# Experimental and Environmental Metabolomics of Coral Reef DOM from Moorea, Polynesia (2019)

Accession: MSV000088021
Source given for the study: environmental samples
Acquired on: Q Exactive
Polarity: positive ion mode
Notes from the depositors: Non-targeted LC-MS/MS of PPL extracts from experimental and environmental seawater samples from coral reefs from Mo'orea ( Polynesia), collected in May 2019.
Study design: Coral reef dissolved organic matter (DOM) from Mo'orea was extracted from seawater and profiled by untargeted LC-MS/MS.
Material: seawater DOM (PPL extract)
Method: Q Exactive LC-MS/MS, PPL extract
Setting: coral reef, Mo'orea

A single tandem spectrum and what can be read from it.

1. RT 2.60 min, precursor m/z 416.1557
399.131:40 381.119:100[C18H21O9+] 363.146:31 363.108:82[C18H19O8+] 353.124:35[C17H21O8+] 345.097:39[C18H17O7+] 335.113:68[C17H19O7+] 317.103:54[C17H17O6+] 289.107:34[C16H17O5+] 191.092:41[C8H15O5+] 159.066:37[C7H11O4+] 141.055:54[C7H9O3+] 131.070:30[C6H11O3+] 99.044:32[C5H7O2+]
Annotation: Composition C18H26NO10+; not identified further. (p = 1.00)
